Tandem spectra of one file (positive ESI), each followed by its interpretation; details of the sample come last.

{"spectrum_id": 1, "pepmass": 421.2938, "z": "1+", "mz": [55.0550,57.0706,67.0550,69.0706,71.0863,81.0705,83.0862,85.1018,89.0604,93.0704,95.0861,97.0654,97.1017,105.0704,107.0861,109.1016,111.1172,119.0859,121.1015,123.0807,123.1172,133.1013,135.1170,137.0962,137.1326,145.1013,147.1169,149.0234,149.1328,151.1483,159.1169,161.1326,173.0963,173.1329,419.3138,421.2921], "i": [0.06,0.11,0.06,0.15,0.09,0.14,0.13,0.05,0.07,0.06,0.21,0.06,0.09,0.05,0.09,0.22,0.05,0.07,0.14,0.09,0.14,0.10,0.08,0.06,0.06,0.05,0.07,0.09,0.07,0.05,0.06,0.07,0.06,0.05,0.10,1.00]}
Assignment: Likely formula C23H42O5 ([M+Na]+, ion C23H42NaO5+). This ion alone may not settle the call. Confidence 0.93. tR 11.7 min.
Peak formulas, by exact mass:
  421.2921 C23H42NaO5+ precursor
  173.1329 C13H17+
  173.0963 C12H13O+
  161.1326 C12H17+
  159.1169 C12H15+
  151.1483 C11H19+
  149.1328 C11H17+
  147.1169 C11H15+
  145.1013 C11H13+
  137.1326 C10H17+
  137.0962 C9H13O+
  135.1170 C10H15+
  133.1013 C10H13+
  123.1172 C9H15+
  123.0807 C8H11O+
  121.1015 C9H13+
  119.0859 C9H11+
  111.1172 C8H15+
  109.1016 C8H13+
  107.0861 C8H11+
  105.0704 C8H9+
  97.1017 C7H13+
  97.0654 C6H9O+
  95.0861 C7H11+
  93.0704 C7H9+
  85.1018 C6H13+
  83.0862 C6H11+
  81.0705 C6H9+
  71.0863 C5H11+
  69.0706 C5H9+
  67.0550 C5H7+
  57.0706 C4H9+
  55.0550 C4H7+

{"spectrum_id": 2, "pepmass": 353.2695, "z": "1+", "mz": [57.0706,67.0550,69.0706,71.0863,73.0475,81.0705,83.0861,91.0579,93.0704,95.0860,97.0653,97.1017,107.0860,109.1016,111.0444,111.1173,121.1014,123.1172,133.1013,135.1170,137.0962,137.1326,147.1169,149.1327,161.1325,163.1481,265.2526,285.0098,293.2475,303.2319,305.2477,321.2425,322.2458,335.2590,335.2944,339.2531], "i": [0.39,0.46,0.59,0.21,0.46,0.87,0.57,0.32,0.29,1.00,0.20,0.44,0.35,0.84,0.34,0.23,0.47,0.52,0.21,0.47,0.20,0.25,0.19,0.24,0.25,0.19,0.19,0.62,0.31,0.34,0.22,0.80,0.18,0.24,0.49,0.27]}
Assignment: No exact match. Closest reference: FA 18:1;O methyl ester ([M+H-H2O]+ 295.2632), shifted by +58.0055 (+C2H2O2). That gives C21H37O4+. Treat the relationship as a lead only. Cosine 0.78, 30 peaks. tR 11.5 min.
Peak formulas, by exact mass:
  321.2425 C20H33O3+ loss of CH4O
  303.2319 C20H31O2+ loss of CH6O2
  163.1481 C12H19+ loss of C9H18O4
  161.1325 C12H17+ loss of C9H20O4
  149.1327 C11H17+
  147.1169 C11H15+
  137.1326 C10H17+
  137.0962 C9H13O+
  135.1170 C10H15+
  133.1013 C10H13+
  123.1172 C9H15+
  121.1014 C9H13+
  111.1173 C8H15+
  109.1016 C8H13+
  107.0860 C8H11+
  97.1017 C7H13+
  97.0653 C6H9O+
  95.0860 C7H11+
  93.0704 C7H9+
  83.0861 C6H11+
  81.0705 C6H9+
  71.0863 C5H11+
  69.0706 C5H9+
  67.0550 C5H7+
  57.0706 C4H9+

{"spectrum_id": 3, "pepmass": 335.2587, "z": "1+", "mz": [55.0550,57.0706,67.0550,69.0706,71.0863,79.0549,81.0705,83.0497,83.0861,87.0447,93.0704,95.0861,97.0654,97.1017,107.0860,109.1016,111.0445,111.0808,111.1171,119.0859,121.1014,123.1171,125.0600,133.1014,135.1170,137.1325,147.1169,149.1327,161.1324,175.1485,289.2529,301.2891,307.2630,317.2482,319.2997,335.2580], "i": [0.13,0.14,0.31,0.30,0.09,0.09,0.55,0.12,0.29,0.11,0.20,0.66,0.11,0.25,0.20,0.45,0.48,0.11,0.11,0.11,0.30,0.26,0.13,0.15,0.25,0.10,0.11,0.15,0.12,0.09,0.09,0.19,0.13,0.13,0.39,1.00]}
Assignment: The ion is C21H35O3+. Possibly formed in the source. Confidence 0.97. tR 11.7 min.
Peak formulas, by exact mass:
  335.2580 C21H35O3+ precursor
  317.2482 C21H33O2+ loss of H2O
  307.2630 C20H35O2+ loss of CO
  289.2529 C20H33O+ loss of CH2O2
  175.1485 C13H19+ loss of C8H16O3
  161.1324 C12H17+ loss of C9H18O3
  149.1327 C11H17+ loss of C10H18O3
  147.1169 C11H15+ loss of C10H20O3
  137.1325 C10H17+ loss of C11H18O3
  135.1170 C10H15+
  133.1014 C10H13+
  125.0600 C7H9O2+
  123.1171 C9H15+
  121.1014 C9H13+
  119.0859 C9H11+
  111.1171 C8H15+
  111.0808 C7H11O+
  111.0445 C6H7O2+
  109.1016 C8H13+
  107.0860 C8H11+
  97.1017 C7H13+
  97.0654 C6H9O+
  95.0861 C7H11+
  93.0704 C7H9+
  87.0447 C4H7O2+
  83.0861 C6H11+
  83.0497 C5H7O+
  81.0705 C6H9+
  79.0549 C6H7+
  71.0863 C5H11+
  69.0706 C5H9+
  67.0550 C5H7+
  57.0706 C4H9+
  55.0550 C4H7+

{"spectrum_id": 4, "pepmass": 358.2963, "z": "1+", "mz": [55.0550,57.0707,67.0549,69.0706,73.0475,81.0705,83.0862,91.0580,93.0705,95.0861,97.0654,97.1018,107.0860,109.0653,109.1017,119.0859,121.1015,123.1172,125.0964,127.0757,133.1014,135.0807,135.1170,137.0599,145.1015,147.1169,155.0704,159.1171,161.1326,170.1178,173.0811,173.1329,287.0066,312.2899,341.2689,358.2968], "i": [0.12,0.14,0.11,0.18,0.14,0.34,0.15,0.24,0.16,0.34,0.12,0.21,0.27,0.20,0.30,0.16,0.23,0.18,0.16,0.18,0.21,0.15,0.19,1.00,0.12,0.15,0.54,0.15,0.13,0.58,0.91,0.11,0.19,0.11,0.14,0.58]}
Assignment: Tentative composition C20H40NO4+. Confidence 0.89. tR 11.6 min.
Peak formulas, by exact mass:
  358.2968 C20H40NO4+ precursor
  341.2689 C20H37O4+ loss of NH3
  312.2899 C19H38NO2+ loss of CH2O2
  173.1329 C13H17+ loss of C7H23NO4
  173.0811 C8H13O4+ loss of C12H27N
  170.1178 C9H16NO2+ loss of C11H24O2
  161.1326 C12H17+ loss of C8H23NO4
  159.1171 C12H15+ loss of C8H25NO4
  155.0704 C8H11O3+
  147.1169 C11H15+
  145.1015 C11H13+
  137.0599 C8H9O2+
  135.1170 C10H15+
  135.0807 C9H11O+
  133.1014 C10H13+
  127.0757 C7H11O2+
  125.0964 C8H13O+
  123.1172 C9H15+
  121.1015 C9H13+
  119.0859 C9H11+
  109.1017 C8H13+
  109.0653 C7H9O+
  107.0860 C8H11+
  97.1018 C7H13+
  97.0654 C6H9O+
  95.0861 C7H11+
  93.0705 C7H9+
  83.0862 C6H11+
  81.0705 C6H9+
  69.0706 C5H9+
  67.0549 C5H7+
  57.0707 C4H9+
  55.0550 C4H7+

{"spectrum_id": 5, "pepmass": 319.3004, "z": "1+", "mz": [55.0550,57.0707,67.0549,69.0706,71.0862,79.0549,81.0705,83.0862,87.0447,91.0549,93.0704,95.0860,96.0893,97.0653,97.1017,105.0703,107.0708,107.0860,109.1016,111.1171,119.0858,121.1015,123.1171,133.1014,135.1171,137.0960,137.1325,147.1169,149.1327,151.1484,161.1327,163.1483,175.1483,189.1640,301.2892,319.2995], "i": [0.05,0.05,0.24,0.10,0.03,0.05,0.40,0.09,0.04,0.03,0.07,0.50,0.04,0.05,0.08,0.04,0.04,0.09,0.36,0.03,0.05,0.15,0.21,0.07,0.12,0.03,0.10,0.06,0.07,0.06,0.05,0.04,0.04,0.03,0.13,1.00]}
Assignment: The ion is C22H39O+. Likely class: Fatty Acyls. Confidence 1.00. tR 11.7 min.
Peak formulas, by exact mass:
  319.2995 C22H39O+ precursor
  301.2892 C22H37+ loss of H2O
  189.1640 C14H21+ loss of C8H18O
  175.1483 C13H19+ loss of C9H20O
  163.1483 C12H19+ loss of C10H20O
  161.1327 C12H17+ loss of C10H22O
  151.1484 C11H19+ loss of C11H20O
  149.1327 C11H17+ loss of C11H22O
  147.1169 C11H15+ loss of C11H24O
  137.1325 C10H17+ loss of C12H22O
  137.0960 C9H13O+ loss of C13H26
  135.1171 C10H15+ loss of C12H24O
  133.1014 C10H13+ loss of C12H26O
  123.1171 C9H15+ loss of C13H24O
  121.1015 C9H13+ loss of C13H26O
  119.0858 C9H11+
  111.1171 C8H15+
  109.1016 C8H13+
  107.0860 C8H11+
  105.0703 C8H9+
  97.1017 C7H13+
  97.0653 C6H9O+
  95.0860 C7H11+
  93.0704 C7H9+
  91.0549 C7H7+
  83.0862 C6H11+
  81.0705 C6H9+
  79.0549 C6H7+
  71.0862 C5H11+
  69.0706 C5H9+
  67.0549 C5H7+
  57.0707 C4H9+
  55.0550 C4H7+

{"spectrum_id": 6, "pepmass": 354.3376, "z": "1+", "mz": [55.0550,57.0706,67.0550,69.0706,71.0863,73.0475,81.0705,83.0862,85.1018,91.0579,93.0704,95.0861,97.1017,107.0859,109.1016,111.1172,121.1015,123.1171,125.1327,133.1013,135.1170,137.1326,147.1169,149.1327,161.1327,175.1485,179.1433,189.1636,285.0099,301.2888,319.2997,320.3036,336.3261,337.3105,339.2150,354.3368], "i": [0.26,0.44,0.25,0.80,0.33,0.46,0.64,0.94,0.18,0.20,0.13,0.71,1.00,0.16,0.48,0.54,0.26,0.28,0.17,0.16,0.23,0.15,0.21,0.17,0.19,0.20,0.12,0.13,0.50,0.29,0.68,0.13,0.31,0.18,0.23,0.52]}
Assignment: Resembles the [M+H]+ spectrum of FA 22:1 amide (m/z 338.3417); the precursor differs by +O. Ion C22H44NO2+, neutral C22H43NO2. The link is tentative. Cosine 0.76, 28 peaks. tR 11.7 min.
Peak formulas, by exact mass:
  354.3368 C22H44NO2+ precursor
  337.3105 C22H41O2+ loss of NH3
  319.2997 C22H39O+ loss of H2O + NH3
  179.1433 C12H19O+ loss of C10H25NO
  149.1327 C11H17+
  137.1326 C10H17+
  135.1170 C10H15+
  125.1327 C9H17+
  123.1171 C9H15+
  121.1015 C9H13+
  111.1172 C8H15+
  109.1016 C8H13+
  107.0859 C8H11+
  97.1017 C7H13+
  95.0861 C7H11+
  93.0704 C7H9+
  85.1018 C6H13+
  83.0862 C6H11+
  81.0705 C6H9+
  71.0863 C5H11+
  69.0706 C5H9+
  67.0550 C5H7+
  57.0706 C4H9+
  55.0550 C4H7+

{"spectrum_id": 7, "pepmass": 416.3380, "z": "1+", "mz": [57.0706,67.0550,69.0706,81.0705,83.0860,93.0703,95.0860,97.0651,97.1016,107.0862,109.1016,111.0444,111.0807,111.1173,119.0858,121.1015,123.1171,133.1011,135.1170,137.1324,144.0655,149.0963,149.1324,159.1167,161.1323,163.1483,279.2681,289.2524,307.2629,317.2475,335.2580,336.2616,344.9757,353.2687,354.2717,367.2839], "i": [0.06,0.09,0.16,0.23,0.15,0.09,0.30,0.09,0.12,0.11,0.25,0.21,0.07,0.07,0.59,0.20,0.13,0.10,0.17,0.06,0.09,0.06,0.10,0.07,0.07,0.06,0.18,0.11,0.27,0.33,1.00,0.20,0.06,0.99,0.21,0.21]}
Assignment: Likely formula C23H42O5 ([M+NH4]+, ion C23H46NO5+). Confidence 0.97. tR 11.7 min.
Peak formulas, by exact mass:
  367.2839 C22H39O4+ loss of CH7NO
  353.2687 C21H37O4+ loss of C2H9NO
  335.2580 C21H35O3+ loss of C2H11NO2
  317.2475 C21H33O2+ loss of C2H13NO3
  307.2629 C20H35O2+ loss of C3H11NO3
  289.2524 C20H33O+ loss of C3H13NO4
  279.2681 C19H35O+ loss of C4H11NO4
  163.1483 C12H19+
  161.1323 C12H17+
  159.1167 C12H15+
  149.1324 C11H17+
  149.0963 C10H13O+
  137.1324 C10H17+
  135.1170 C10H15+
  133.1011 C10H13+
  123.1171 C9H15+
  121.1015 C9H13+
  119.0858 C9H11+
  111.1173 C8H15+
  111.0807 C7H11O+
  111.0444 C6H7O2+
  109.1016 C8H13+
  107.0862 C8H11+
  97.1016 C7H13+
  97.0651 C6H9O+
  95.0860 C7H11+
  93.0703 C7H9+
  83.0860 C6H11+
  81.0705 C6H9+
  69.0706 C5H9+
  67.0550 C5H7+
  57.0706 C4H9+

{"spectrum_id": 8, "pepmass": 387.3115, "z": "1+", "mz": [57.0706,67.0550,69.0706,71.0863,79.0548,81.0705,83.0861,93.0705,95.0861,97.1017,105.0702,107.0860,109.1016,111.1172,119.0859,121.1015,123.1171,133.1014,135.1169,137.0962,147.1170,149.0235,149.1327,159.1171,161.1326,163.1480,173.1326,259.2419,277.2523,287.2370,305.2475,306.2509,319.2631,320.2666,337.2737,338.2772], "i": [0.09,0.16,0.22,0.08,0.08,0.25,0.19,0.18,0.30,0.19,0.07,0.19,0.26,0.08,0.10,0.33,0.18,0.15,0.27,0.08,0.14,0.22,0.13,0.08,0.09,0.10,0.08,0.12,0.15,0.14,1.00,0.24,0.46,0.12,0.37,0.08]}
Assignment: Likely formula C22H42O5 ([M+H]+, ion C22H43O5+). Likely class: Fatty Acyls. Confidence 0.98. tR 11.6 min.
Peak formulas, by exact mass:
  337.2737 C21H37O3+ loss of CH6O2
  319.2631 C21H35O2+ loss of CH8O3
  305.2475 C20H33O2+ loss of C2H10O3
  287.2370 C20H31O+ loss of C2H12O4
  277.2523 C19H33O+ loss of C3H10O4
  259.2419 C19H31+ loss of C3H12O5
  173.1326 C13H17+
  163.1480 C12H19+
  161.1326 C12H17+
  159.1171 C12H15+
  149.1327 C11H17+
  147.1170 C11H15+
  137.0962 C9H13O+
  135.1169 C10H15+
  133.1014 C10H13+
  123.1171 C9H15+
  121.1015 C9H13+
  119.0859 C9H11+
  111.1172 C8H15+
  109.1016 C8H13+
  107.0860 C8H11+
  105.0702 C8H9+
  97.1017 C7H13+
  95.0861 C7H11+
  93.0705 C7H9+
  83.0861 C6H11+
  81.0705 C6H9+
  79.0548 C6H7+
  71.0863 C5H11+
  69.0706 C5H9+
  67.0550 C5H7+
  57.0706 C4H9+

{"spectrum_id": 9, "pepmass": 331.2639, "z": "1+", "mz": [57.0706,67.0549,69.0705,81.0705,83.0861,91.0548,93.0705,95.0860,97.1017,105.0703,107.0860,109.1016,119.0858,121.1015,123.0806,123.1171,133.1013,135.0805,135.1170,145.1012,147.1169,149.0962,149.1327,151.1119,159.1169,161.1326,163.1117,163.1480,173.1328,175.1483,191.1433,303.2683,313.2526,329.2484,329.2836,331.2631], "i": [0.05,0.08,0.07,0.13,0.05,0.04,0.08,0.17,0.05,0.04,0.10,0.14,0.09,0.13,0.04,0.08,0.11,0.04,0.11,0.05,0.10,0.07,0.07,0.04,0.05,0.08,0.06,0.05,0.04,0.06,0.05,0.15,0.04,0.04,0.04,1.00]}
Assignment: The ion is C22H35O2+. Confidence 1.00. tR 11.8 min.
Peak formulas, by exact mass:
  331.2631 C22H35O2+ precursor
  313.2526 C22H33O+ loss of H2O
  303.2683 C21H35O+ loss of CO
  191.1433 C13H19O+ loss of C9H16O
  175.1483 C13H19+ loss of C9H16O2
  173.1328 C13H17+ loss of C9H18O2
  163.1480 C12H19+ loss of C10H16O2
  163.1117 C11H15O+ loss of C11H20O
  161.1326 C12H17+ loss of C10H18O2
  159.1169 C12H15+ loss of C10H20O2
  151.1119 C10H15O+ loss of C12H20O
  149.1327 C11H17+ loss of C11H18O2
  149.0962 C10H13O+ loss of C12H22O
  147.1169 C11H15+ loss of C11H20O2
  145.1012 C11H13+ loss of C11H22O2
  135.1170 C10H15+ loss of C12H20O2
  135.0805 C9H11O+ loss of C13H24O
  133.1013 C10H13+ loss of C12H22O2
  123.1171 C9H15+
  123.0806 C8H11O+
  121.1015 C9H13+
  119.0858 C9H11+
  109.1016 C8H13+
  107.0860 C8H11+
  105.0703 C8H9+
  97.1017 C7H13+
  95.0860 C7H11+
  93.0705 C7H9+
  91.0548 C7H7+
  83.0861 C6H11+
  81.0705 C6H9+
  69.0705 C5H9+
  67.0549 C5H7+
  57.0706 C4H9+

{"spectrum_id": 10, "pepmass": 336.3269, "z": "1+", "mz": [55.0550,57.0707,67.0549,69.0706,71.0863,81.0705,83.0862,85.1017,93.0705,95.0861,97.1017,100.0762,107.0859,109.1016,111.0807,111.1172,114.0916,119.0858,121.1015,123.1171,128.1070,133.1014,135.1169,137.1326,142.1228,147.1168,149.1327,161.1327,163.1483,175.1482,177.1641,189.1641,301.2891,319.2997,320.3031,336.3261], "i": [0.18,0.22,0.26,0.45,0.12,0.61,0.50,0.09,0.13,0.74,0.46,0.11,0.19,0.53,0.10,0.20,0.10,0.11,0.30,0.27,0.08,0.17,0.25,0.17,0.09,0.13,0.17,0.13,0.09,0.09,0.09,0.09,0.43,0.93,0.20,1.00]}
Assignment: The ion is C22H42NO+. Confidence 0.99. tR 11.7 min.
Peak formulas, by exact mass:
  336.3261 C22H42NO+ precursor
  319.2997 C22H39O+ loss of NH3
  301.2891 C22H37+ loss of H2O + NH3
  177.1641 C13H21+ loss of C9H21NO
  175.1482 C13H19+ loss of C9H23NO
  163.1483 C12H19+ loss of C10H23NO
  161.1327 C12H17+ loss of C10H25NO
  149.1327 C11H17+ loss of C11H25NO
  147.1168 C11H15+ loss of C11H27NO
  142.1228 C8H16NO+ loss of C14H26
  137.1326 C10H17+ loss of C12H25NO
  135.1169 C10H15+
  133.1014 C10H13+
  128.1070 C7H14NO+
  123.1171 C9H15+
  121.1015 C9H13+
  119.0858 C9H11+
  114.0916 C6H12NO+
  111.1172 C8H15+
  111.0807 C7H11O+
  109.1016 C8H13+
  107.0859 C8H11+
  100.0762 C5H10NO+
  97.1017 C7H13+
  95.0861 C7H11+
  93.0705 C7H9+
  85.1017 C6H13+
  83.0862 C6H11+
  81.0705 C6H9+
  71.0863 C5H11+
  69.0706 C5H9+
  67.0549 C5H7+
  57.0707 C4H9+
  55.0550 C4H7+

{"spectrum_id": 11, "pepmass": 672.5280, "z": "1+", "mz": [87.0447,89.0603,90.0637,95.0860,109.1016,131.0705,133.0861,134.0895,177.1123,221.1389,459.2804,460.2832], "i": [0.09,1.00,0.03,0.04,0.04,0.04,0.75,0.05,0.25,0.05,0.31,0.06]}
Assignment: Likely formula C34H70O11 ([M+NH4]+, ion C34H74NO11+). Likely class: Organooxygen compounds. Confidence 0.91. tR 11.6 min.
Ranked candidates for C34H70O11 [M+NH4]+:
  CCCCCCCCCCCCCCOCCOCCOCCOCCOCCOCCOCCOCCOCCOCCO, p=28%
  CCCCCCCCCCCCC(C)OCCOCCOCCOCCOCCOCCOCCOCCOCCOCCO (in silico), p=5%
  other, p=67%
Peak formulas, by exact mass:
  459.2804 C20H43O11+
  221.1389 C10H21O5+
  177.1123 C8H17O4+
  133.0861 C6H13O3+
  109.1016 C8H13+
  95.0860 C7H11+
  89.0603 C4H9O2+
  87.0447 C4H7O2+

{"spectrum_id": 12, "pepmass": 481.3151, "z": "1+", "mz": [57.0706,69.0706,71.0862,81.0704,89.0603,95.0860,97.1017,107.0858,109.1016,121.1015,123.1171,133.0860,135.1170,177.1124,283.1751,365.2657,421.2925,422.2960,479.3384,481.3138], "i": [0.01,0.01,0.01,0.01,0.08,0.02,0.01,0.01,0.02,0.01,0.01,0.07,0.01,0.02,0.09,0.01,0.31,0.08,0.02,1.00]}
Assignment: Likely formula C25H46O7 ([M+Na]+, ion C25H46NaO7+). This ion alone may not settle the call. Confidence 0.93. tR 11.5 min.
Peak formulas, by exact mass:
  481.3138 C25H46NaO7+ precursor
  421.2925 C23H42NaO5+ loss of C2H4O2
  365.2657 C20H38NaO4+ loss of C5H8O3
  283.1751 C12H27O7+ loss of C13H19Na
  121.1015 C9H13+
  109.1016 C8H13+
  95.0860 C7H11+
  81.0704 C6H9+

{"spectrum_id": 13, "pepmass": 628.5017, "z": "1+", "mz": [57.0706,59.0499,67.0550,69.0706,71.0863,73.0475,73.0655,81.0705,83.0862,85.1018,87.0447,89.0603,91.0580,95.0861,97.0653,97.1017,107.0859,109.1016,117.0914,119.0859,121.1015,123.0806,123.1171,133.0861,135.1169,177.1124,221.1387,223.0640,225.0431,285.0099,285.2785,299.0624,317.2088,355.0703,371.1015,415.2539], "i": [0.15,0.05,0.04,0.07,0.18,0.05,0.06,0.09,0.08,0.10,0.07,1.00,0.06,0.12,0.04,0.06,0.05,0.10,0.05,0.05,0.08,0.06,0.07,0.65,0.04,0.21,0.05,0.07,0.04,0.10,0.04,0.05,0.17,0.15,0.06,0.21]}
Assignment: Likely formula C32H66O10 ([M+NH4]+, ion C32H70NO10+). Likely class: Organooxygen compounds. Confidence 0.93. tR 11.7 min.
Ranked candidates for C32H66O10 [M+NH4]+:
  CCCCCCCCCCCCCCOCCOCCOCCOCCOCCOCCOCCOCCOCCO, p=50%
  other, p=50%
Peak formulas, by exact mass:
  415.2539 C18H39O10+
  221.1387 C10H21O5+
  177.1124 C8H17O4+
  135.1169 C10H15+
  133.0861 C6H13O3+
  123.1171 C9H15+
  123.0806 C8H11O+
  121.1015 C9H13+
  119.0859 C9H11+
  117.0914 C6H13O2+
  109.1016 C8H13+
  107.0859 C8H11+
  97.1017 C7H13+
  97.0653 C6H9O+
  95.0861 C7H11+
  89.0603 C4H9O2+
  87.0447 C4H7O2+
  85.1018 C6H13+
  83.0862 C6H11+
  81.0705 C6H9+
  73.0655 C4H9O+
  71.0863 C5H11+
  69.0706 C5H9+
  67.0550 C5H7+
  59.0499 C3H7O+
  57.0706 C4H9+

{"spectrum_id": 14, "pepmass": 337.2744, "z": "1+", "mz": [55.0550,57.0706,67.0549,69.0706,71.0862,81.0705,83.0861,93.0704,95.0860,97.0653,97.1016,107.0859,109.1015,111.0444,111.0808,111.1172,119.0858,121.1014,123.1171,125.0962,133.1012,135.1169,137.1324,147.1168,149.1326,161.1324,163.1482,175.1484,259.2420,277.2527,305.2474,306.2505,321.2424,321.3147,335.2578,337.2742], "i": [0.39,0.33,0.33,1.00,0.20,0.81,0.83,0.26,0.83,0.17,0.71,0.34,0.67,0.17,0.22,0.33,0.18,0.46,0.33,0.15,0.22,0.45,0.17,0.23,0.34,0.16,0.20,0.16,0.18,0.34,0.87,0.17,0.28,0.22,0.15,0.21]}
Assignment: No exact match. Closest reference: FA 18:1;O methyl ester ([M+H-H2O]+ 295.2632), shifted by +42.0106 (+C2H2O). That gives C21H37O3+. Suggests an acetyl group added. The formula is firmer than the structure. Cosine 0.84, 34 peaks. May be an in-source fragment of scan 8. tR 11.5 min.
Peak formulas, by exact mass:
  337.2742 C21H37O3+ precursor
  305.2474 C20H33O2+ loss of CH4O
  175.1484 C13H19+ loss of C8H18O3
  163.1482 C12H19+ loss of C9H18O3
  161.1324 C12H17+ loss of C9H20O3
  149.1326 C11H17+ loss of C10H20O3
  147.1168 C11H15+ loss of C10H22O3
  137.1324 C10H17+
  135.1169 C10H15+
  133.1012 C10H13+
  125.0962 C8H13O+
  123.1171 C9H15+
  121.1014 C9H13+
  119.0858 C9H11+
  111.1172 C8H15+
  111.0808 C7H11O+
  109.1015 C8H13+
  107.0859 C8H11+
  97.1016 C7H13+
  97.0653 C6H9O+
  95.0860 C7H11+
  93.0704 C7H9+
  83.0861 C6H11+
  81.0705 C6H9+
  71.0862 C5H11+
  69.0706 C5H9+
  67.0549 C5H7+
  57.0706 C4H9+
  55.0550 C4H7+

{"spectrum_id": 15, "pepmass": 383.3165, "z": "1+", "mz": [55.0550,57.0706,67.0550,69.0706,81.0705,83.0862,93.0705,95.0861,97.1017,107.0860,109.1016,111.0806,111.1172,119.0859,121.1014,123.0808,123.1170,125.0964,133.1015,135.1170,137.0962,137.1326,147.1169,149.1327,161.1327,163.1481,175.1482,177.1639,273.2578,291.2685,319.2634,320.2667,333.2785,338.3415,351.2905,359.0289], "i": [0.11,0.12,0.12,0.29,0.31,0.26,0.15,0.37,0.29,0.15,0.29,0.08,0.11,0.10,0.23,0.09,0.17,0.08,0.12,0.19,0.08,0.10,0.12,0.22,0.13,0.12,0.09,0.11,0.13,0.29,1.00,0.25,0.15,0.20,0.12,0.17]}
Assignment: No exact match. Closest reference: FA 18:1;O methyl ester ([M+H-H2O]+ 295.2632), shifted by +88.0524 (+C4H8O2). Ion formula C23H43O4+. The scaffold is a hypothesis. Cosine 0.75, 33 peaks. tR 11.8 min.
Peak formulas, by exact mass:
  351.2905 C22H39O3+ loss of CH4O
  333.2785 C22H37O2+ loss of CH6O2
  175.1482 C13H19+
  163.1481 C12H19+
  161.1327 C12H17+
  149.1327 C11H17+
  147.1169 C11H15+
  137.1326 C10H17+
  137.0962 C9H13O+
  135.1170 C10H15+
  133.1015 C10H13+
  125.0964 C8H13O+
  123.1170 C9H15+
  121.1014 C9H13+
  119.0859 C9H11+
  111.1172 C8H15+
  111.0806 C7H11O+
  109.1016 C8H13+
  107.0860 C8H11+
  97.1017 C7H13+
  95.0861 C7H11+
  93.0705 C7H9+
  83.0862 C6H11+
  81.0705 C6H9+
  69.0706 C5H9+
  67.0550 C5H7+
  57.0706 C4H9+
  55.0550 C4H7+

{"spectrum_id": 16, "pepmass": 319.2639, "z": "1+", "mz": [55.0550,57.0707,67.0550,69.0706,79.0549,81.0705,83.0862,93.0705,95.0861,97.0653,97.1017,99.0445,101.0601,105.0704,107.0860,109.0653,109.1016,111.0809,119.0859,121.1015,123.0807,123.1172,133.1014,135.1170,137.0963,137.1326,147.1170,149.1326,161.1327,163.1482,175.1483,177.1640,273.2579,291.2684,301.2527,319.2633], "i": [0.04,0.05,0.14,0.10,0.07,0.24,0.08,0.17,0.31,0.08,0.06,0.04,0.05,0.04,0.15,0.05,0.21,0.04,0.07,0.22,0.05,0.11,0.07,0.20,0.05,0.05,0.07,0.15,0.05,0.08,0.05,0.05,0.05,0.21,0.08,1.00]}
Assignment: The ion is C21H35O2+. Possibly formed in the source. Confidence 1.00. tR 11.8 min.
Peak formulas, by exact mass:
  319.2633 C21H35O2+ precursor
  301.2527 C21H33O+ loss of H2O
  291.2684 C20H35O+ loss of CO
  273.2579 C20H33+ loss of CH2O2
  177.1640 C13H21+ loss of C8H14O2
  175.1483 C13H19+ loss of C8H16O2
  163.1482 C12H19+ loss of C9H16O2
  161.1327 C12H17+ loss of C9H18O2
  149.1326 C11H17+ loss of C10H18O2
  147.1170 C11H15+ loss of C10H20O2
  137.1326 C10H17+ loss of C11H18O2
  137.0963 C9H13O+ loss of C12H22O
  135.1170 C10H15+ loss of C11H20O2
  133.1014 C10H13+ loss of C11H22O2
  123.1172 C9H15+ loss of C12H20O2
  123.0807 C8H11O+ loss of C13H24O
  121.1015 C9H13+ loss of C12H22O2
  119.0859 C9H11+
  111.0809 C7H11O+
  109.1016 C8H13+
  109.0653 C7H9O+
  107.0860 C8H11+
  105.0704 C8H9+
  101.0601 C5H9O2+
  99.0445 C5H7O2+
  97.1017 C7H13+
  97.0653 C6H9O+
  95.0861 C7H11+
  93.0705 C7H9+
  83.0862 C6H11+
  81.0705 C6H9+
  79.0549 C6H7+
  69.0706 C5H9+
  67.0550 C5H7+
  57.0707 C4H9+
  55.0550 C4H7+

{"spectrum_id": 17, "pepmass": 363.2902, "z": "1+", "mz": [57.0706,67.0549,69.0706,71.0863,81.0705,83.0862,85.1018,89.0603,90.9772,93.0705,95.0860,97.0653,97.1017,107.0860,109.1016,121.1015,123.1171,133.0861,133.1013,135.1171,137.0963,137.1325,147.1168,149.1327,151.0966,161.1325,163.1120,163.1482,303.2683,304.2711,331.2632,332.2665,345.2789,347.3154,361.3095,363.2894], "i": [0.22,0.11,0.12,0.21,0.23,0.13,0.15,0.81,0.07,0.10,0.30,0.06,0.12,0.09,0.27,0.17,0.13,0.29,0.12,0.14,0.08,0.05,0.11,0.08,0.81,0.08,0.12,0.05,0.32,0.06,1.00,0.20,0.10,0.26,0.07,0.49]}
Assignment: The ion is C23H39O3+. Confidence 0.94. tR 11.8 min.
Peak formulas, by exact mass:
  363.2894 C23H39O3+ precursor
  345.2789 C23H37O2+ loss of H2O
  331.2632 C22H35O2+ loss of CH4O
  303.2683 C21H35O+ loss of C2H4O2
  163.1482 C12H19+
  163.1120 C11H15O+
  161.1325 C12H17+
  149.1327 C11H17+
  147.1168 C11H15+
  137.1325 C10H17+
  137.0963 C9H13O+
  135.1171 C10H15+
  133.1013 C10H13+
  123.1171 C9H15+
  121.1015 C9H13+
  109.1016 C8H13+
  107.0860 C8H11+
  97.1017 C7H13+
  97.0653 C6H9O+
  95.0860 C7H11+
  93.0705 C7H9+
  85.1018 C6H13+
  83.0862 C6H11+
  81.0705 C6H9+
  71.0863 C5H11+
  69.0706 C5H9+
  67.0549 C5H7+
  57.0706 C4H9+

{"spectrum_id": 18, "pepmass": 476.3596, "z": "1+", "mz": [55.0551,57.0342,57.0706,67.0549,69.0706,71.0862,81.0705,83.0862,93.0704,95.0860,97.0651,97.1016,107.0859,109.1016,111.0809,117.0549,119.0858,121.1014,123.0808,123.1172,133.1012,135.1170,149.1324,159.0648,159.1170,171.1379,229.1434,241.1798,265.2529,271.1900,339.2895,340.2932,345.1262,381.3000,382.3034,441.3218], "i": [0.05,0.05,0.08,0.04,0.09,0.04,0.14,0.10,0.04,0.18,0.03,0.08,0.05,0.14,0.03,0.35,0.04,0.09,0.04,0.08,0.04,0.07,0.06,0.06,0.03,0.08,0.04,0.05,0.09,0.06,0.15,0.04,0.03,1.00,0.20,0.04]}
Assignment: Likely formula C25H46O7 ([M+NH4]+, ion C25H50NO7+). Confidence 0.94. tR 11.5 min.
Ranked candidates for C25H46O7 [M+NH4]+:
  CCCCCCCCCCCCCCCC(CC(=O)OC(CO)COC(C)=O)OC(C)=O, p=9%
  other, p=91%
Peak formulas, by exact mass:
  381.3000 C23H41O4+ loss of C2H9NO3
  339.2895 C21H39O3+ loss of C4H11NO4
  271.1900 C15H27O4+
  265.2529 C18H33O+
  241.1798 C14H25O3+
  171.1379 C10H19O2+
  159.0648 C7H11O4+
  149.1324 C11H17+
  135.1170 C10H15+
  123.1172 C9H15+
  121.1014 C9H13+
  119.0858 C9H11+
  117.0549 C5H9O3+
  109.1016 C8H13+
  107.0859 C8H11+
  97.1016 C7H13+
  95.0860 C7H11+
  83.0862 C6H11+
  81.0705 C6H9+
  71.0862 C5H11+
  69.0706 C5H9+
  67.0549 C5H7+
  57.0706 C4H9+
  57.0342 C3H5O+
  55.0551 C4H7+

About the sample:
Listed for the study as a whole: Synechococcus, environmental samples
Instrument: Q Exactive HF-X
Preparation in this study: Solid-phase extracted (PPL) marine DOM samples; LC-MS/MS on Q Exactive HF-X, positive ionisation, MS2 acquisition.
Method: positive mode, MS2, Q Exactive HF-X
Dataset: DOM Interlab-LCMS 2021 - lab 18
